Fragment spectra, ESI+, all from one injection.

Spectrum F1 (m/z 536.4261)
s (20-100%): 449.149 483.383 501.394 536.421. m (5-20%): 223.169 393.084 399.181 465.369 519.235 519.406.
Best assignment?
Ion C32H58NO5+, likely [M+NH4]+ of C32H54O5; structure open. tR 1.0 min.

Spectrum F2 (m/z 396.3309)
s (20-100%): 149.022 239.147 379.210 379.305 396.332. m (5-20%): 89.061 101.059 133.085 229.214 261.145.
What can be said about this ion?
Ion C20H46NO6+, likely [M+NH4]+ of C20H42O6; structure open. Class: Organooxygen compounds. tR 1.2 min.
Ranked candidates for C20H42O6 [M+NH4]+: 2-[2-[2-[2-(2-decoxyethoxy)ethoxy]ethoxy]ethoxy]ethanol, CCCCCCCCCCOCCOCCOCCOCCOCCO: 0.38; CCCCCCC(C)CCOCCOCCOCCOCCOCCO: 0.10; other: 0.52

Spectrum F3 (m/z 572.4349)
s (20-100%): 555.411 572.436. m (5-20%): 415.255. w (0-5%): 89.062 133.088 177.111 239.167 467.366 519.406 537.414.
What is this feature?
Fragment formulas: 555.411 C28H59O10+, 415.255 C18H39O10+, 177.111 C8H17O4+. Composition C28H62NO10+; not identified further. Class: Organooxygen compounds. tR 1.1 min.

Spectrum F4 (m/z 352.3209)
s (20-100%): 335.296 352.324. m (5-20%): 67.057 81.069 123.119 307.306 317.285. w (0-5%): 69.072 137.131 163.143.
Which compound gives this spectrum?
Composition C22H42NO2+; not identified further. tR 2.2 min.

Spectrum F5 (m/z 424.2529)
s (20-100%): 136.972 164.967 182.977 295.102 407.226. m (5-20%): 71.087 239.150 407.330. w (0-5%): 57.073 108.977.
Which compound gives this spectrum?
Fragments: 407.226 C20H39O4S2+, 182.977 C4H7O4S2+, 136.972 C3H5O2S2+. Ion C20H42NO4S2+, likely [M+NH4]+ of C20H38O4S2; structure open. tR 4.1 min.
Ranked candidates for C20H38O4S2 [M+NH4]+: CCCCC(CC)COC(=O)CSSCC(=O)OCC(CC)CCCC: 0.29; CC(C)CCCCCOC(=O)CSSCC(=O)OCCCCCC(C)C: 0.14; octyl 2-[(2-octoxy-2-oxoethyl)disulfanyl]acetate, CCCCCCCCOC(=O)CSSCC(=O)OCCCCCCCC: 0.07; CCCCC(C)CCOC(=O)CSSCC(=O)OCCC(C)CCCC: 0.04; CC(C)CCC(C)COC(=O)CSSCC(=O)OCC(C)CCC(C)C: 0.03; other: 0.43

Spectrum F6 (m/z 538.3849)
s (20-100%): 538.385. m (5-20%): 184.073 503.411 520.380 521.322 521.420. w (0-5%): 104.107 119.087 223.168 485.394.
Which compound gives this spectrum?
Main product ions: 520.380 C27H55NO6P+, 184.073 C5H15NO4P+, 119.087 C9H11+. LPC 19:0, C27H56NO7P, [M+H]+; lysophosphatidylcholine by its class-specific fragments. tR 2.8 min.

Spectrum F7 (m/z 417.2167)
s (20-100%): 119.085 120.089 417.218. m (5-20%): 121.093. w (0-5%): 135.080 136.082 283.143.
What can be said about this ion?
Level 4: C23H30FN2O4+. tR 0.6 min.

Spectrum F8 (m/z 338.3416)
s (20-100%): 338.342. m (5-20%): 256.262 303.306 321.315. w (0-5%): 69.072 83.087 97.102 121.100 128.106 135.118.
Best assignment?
Ion C22H44NO+, likely [M+H]+ of C22H43NO; structure open. Class: Fatty Acyls. tR 4.3 min.

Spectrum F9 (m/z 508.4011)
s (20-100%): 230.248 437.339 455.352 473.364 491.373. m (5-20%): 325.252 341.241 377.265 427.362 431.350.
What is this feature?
Composition C30H54NO5+; not identified further. tR 1.1 min.

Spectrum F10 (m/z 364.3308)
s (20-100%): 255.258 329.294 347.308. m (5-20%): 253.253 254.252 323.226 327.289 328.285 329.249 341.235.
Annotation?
Ion C22H42N3O+; neutral C22H41N3O, RDBE 4; structure open. tR 3.3 min.

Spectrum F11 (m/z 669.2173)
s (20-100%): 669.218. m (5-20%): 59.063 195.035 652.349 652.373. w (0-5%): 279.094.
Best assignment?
Unassigned. tR 4.0 min.

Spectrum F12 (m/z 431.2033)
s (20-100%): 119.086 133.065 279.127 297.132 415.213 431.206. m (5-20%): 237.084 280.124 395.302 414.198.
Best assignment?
Ion C24H31O7+, likely [M+H]+ of C24H30O7; structure open. tR 0.7 min.

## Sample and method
Run details: method: positive mode; run type: pooled QC
Data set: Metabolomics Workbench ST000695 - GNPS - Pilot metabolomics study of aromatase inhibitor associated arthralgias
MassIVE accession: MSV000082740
